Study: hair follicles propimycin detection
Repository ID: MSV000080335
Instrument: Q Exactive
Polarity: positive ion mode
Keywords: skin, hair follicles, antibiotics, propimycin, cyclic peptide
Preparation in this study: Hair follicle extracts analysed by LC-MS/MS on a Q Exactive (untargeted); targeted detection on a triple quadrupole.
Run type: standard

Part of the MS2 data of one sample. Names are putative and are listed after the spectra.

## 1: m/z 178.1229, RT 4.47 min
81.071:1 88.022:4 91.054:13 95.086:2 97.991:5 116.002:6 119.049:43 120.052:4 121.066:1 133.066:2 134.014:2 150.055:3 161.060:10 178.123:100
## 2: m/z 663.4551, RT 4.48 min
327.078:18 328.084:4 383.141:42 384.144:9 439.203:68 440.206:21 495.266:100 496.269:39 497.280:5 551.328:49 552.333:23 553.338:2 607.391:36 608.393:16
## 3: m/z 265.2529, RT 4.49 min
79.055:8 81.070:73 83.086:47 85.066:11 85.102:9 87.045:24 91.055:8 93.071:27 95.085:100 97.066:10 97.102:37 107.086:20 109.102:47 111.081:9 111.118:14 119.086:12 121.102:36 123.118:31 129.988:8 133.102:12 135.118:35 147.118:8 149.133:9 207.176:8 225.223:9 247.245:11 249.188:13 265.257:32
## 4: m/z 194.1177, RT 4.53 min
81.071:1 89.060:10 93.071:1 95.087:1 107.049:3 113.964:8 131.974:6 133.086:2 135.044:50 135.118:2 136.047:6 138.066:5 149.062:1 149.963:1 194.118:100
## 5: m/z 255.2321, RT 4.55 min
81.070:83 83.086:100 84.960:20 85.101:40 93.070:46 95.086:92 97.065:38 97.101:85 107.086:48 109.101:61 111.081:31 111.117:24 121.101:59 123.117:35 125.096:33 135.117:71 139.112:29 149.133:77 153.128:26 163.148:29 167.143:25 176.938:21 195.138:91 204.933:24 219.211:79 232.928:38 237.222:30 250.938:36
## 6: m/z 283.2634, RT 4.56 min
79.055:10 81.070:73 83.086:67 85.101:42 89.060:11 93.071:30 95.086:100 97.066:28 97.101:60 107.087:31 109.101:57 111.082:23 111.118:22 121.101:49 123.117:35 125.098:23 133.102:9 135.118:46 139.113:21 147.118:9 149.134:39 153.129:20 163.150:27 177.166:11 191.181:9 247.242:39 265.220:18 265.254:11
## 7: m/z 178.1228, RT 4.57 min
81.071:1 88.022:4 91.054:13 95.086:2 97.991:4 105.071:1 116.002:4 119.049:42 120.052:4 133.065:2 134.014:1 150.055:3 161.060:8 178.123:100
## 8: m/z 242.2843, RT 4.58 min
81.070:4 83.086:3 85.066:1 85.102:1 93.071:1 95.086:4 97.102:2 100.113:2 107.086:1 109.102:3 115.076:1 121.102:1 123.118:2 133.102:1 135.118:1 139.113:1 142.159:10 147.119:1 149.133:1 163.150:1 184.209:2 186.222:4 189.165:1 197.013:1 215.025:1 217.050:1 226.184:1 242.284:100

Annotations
1 (178.1229): The ion is C11H16NO+. (p = 1.00).
Fragment ions: 178.123: C11H16NO+ precursor | 119.049: C8H7O+ | 95.086: C7H11+ | 91.054: C7H7+
2 (663.4551): Tris(2,4-di-tert-butylphenyl)phosphate, C42H63O4P, [M+H]+, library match (level 2). SMILES CC(C)(C)c1ccc(OP(=O)(Oc2ccc(C(C)(C)C)cc2C(C)(C)C)Oc2ccc(C(C)(C)C)cc2C(C)(C)C)c(C(C)(C)C)c1. (Organic phosphoric acids and derivatives).
Fragment ions: 607.391: C38H56O4P+ | 551.328: C34H48O4P+ | 495.266: C30H40O4P+ | 439.203: C26H32O4P+ | 383.141: C22H24O4P+ | 327.078: C18H16O4P+
3 (265.2529): The ion is C18H33O+. Another ion of the same compound would help confirm this. (p = 0.98).
Fragment ions: 133.102: C10H13+ | 119.086: C9H11+ | 111.118: C8H15+ | 111.081: C7H11O+ | 109.102: C8H13+ | 107.086: C8H11+ | 97.102: C7H13+ | 97.066: C6H9O+ | 95.085: C7H11+ | 93.071: C7H9+ | 91.055: C7H7+ | 85.102: C6H13+ | 85.066: C5H9O+ | 83.086: C6H11+ | 81.070: C6H9+ | 79.055: C6H7+
4 (194.1177): The ion is C11H16NO2+. (p = 0.99).
Fragment ions: 194.118: C11H16NO2+ precursor | 135.044: C8H7O2+ | 107.049: C7H7O+
5 (255.2321): The ion is C16H31O2+. Class: Fatty Acyls. (p = 1.00).
Fragment ions: 237.222: C16H29O+ | 219.211: C16H27+ | 167.143: C11H19O+ | 153.128: C10H17O+ | 139.112: C9H15O+ | 125.096: C8H13O+ | 111.117: C8H15+ | 111.081: C7H11O+ | 109.101: C8H13+ | 107.086: C8H11+ | 97.101: C7H13+ | 97.065: C6H9O+ | 95.086: C7H11+ | 93.070: C7H9+ | 85.101: C6H13+ | 83.086: C6H11+ | 81.070: C6H9+
6 (283.2634): The ion is C18H35O2+. (p = 1.00).
Fragment ions: 247.242: C18H31+ | 111.118: C8H15+ | 111.082: C7H11O+ | 109.101: C8H13+ | 107.087: C8H11+ | 97.101: C7H13+ | 97.066: C6H9O+ | 95.086: C7H11+ | 93.071: C7H9+ | 85.101: C6H13+ | 83.086: C6H11+ | 81.070: C6H9+ | 79.055: C6H7+
7 (178.1228): The ion is C11H16NO+. (p = 1.00).
Fragment ions: 178.123: C11H16NO+ precursor | 133.065: C9H9O+ | 119.049: C8H7O+ | 91.054: C7H7+
8 (242.2843): The ion is C16H36N+.
Fragment ions: 242.284: C16H36N+ precursor | 186.222: C12H28N+ | 142.159: C9H20N+ | 100.113: C6H14N+ | 97.102: C7H13+ | 85.102: C6H13+ | 83.086: C6H11+
